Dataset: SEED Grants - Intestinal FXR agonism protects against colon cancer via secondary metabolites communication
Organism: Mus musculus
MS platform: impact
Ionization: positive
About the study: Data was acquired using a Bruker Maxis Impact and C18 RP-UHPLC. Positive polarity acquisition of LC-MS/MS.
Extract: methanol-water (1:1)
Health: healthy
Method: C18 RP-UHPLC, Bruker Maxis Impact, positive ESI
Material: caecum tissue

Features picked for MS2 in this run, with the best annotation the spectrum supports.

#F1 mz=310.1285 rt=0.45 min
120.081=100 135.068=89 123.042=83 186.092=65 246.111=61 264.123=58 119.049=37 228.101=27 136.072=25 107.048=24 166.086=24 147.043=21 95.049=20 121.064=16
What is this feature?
Ion C15H20NO6+, likely [M+H]+ of C15H19NO6; structure open. Class: Carboxylic acids and derivatives. Estimated probability 0.93.
Peak assignments: 95.049 C6H7O+; 119.049 C8H7O+ (C7H13NO5 lost); 120.081 C8H10N+ (C7H10O6 lost); 121.064 C8H9O+ (C7H11NO5 lost); 135.068 C8H9NO+•; 147.043 C9H7O2+ (C6H13NO4 lost); 166.086 C9H12NO2+ (C6H8O4 lost); 186.092 C12H12NO+ (C3H8O5 lost); 228.101 C14H14NO2+ (CH6O4 lost); 246.111 C14H16NO3+ (CH2O2 + H2O lost); 264.123 C14H18NO4+ (CH2O2 lost)

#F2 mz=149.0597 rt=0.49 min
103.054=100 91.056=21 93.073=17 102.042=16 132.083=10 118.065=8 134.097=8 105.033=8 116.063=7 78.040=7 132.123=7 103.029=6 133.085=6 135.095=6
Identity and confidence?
Ion C9H9O2+, likely [M+H]+ of C9H8O2; structure open. Estimated probability 0.90.
Peak assignments: 103.054 C8H7+ (CH2O2 lost); 105.033 C7H5O+ (C2H4O lost)

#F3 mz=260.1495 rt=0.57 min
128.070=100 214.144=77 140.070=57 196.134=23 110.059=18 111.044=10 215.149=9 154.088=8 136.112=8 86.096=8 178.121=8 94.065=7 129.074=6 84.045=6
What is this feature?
Ion C12H22NO5+, likely [M+H]+ of C12H21NO5; structure open. Class: Carboxylic acids and derivatives. Estimated probability 0.97.
Ranked candidates for C12H21NO5 [M+H]+: 0.17 CC(=O)C(CCC(=O)O)NC(CC(C)C)C(=O)O (in silico); 0.83 not listed
Peak assignments: 84.045 C4H6NO+ (C8H16O4 lost); 86.096 C5H12N+ (C7H10O5 lost); 94.065 C6H8N+ (C6H14O5 lost); 110.059 C6H8NO+ (C6H14O4 lost); 111.044 C6H7O2+ (C6H15NO3 lost); 128.070 C6H10NO2+ (C6H12O3 lost); 136.112 C9H14N+ (C3H8O5 lost); 140.070 C7H10NO2+ (C5H12O3 lost); 196.134 C11H18NO2+ (CH2O2 + H2O lost); 214.144 C11H20NO3+ (CH2O2 lost)

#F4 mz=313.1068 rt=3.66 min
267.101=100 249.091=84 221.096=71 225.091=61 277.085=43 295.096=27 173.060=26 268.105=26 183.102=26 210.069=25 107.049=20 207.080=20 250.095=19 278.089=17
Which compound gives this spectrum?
Ion formula C18H17O5+; adduct and structure open. Estimated probability 1.00.
Peak assignments: 107.049 C7H7O+; 173.060 C11H9O2+ (C7H8O3 lost); 207.080 C15H11O+ (C3H6O4 lost); 221.096 C16H13O+ (C2H4O4 lost); 225.091 C15H13O2+ (C3H4O3 lost); 249.091 C17H13O2+ (CH2O2 + H2O lost); 267.101 C17H15O3+ (CH2O2 lost); 277.085 C18H13O3+ (2 H2O lost); 295.096 C18H15O4+ (H2O lost)

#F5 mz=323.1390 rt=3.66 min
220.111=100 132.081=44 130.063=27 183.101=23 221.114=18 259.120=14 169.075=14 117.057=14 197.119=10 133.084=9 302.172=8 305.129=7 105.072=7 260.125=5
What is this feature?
Ion C19H19N2O3+, likely [M+H]+ of C19H18N2O3; structure open. Estimated probability 0.91.
Ranked candidates for C19H18N2O3 [M+H]+: 0.16 O=C(CNC(Cc1ccccc1)C(=O)O)c1c[nH]c2ccccc12 (in silico); 0.84 not listed
Peak assignments: 117.057 C8H7N+•; 132.081 C9H10N+ (C10H9NO3 lost); 169.075 C11H9N2+ (C8H10O3 lost); 197.119 C14H15N+•; 220.111 C16H14N+ (C3H5NO3 lost); 259.120 C15H17NO3+•; 305.129 C19H17N2O2+ (H2O lost)

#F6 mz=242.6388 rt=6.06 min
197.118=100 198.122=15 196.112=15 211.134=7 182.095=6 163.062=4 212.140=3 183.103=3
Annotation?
No confident match or formula.

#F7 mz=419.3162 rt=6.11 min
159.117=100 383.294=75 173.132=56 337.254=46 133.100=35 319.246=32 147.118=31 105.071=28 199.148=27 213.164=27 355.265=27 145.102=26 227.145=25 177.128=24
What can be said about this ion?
Ion formula C26H43O4+; adduct and structure open. Class: Steroids and steroid derivatives. Estimated probability 1.00.
Ranked candidates: 0.10 CCOC(=O)CCC(C)C1CCC2C3C(O)C(O)C4CC(O)CCC4(C)C3CCC12C as [M+H-H2O]+; 0.08 CCOC(=O)CCC(C)C1CCC2C3CC(=O)C4CC(O)CCC4(C)C3CCC12C as [M+H]+ (in silico); 0.82 not listed
Peak assignments: 133.100 C10H13+; 147.118 C11H15+; 159.117 C12H15+; 173.132 C13H17+; 177.128 C12H17O+; 199.148 C15H19+; 213.164 C16H21+; 337.254 C24H33O+ (C2H10O3 lost); 383.294 C26H39O2+ (2 H2O lost)

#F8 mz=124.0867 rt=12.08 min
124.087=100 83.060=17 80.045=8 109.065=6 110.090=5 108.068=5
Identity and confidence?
Ion formula C6H10N3+; adduct and structure open. Estimated probability 0.99.
Peak assignments: 83.060 C4H7N2+ (C2H3N lost); 108.068 C6H8N2+•; 124.087 precursor
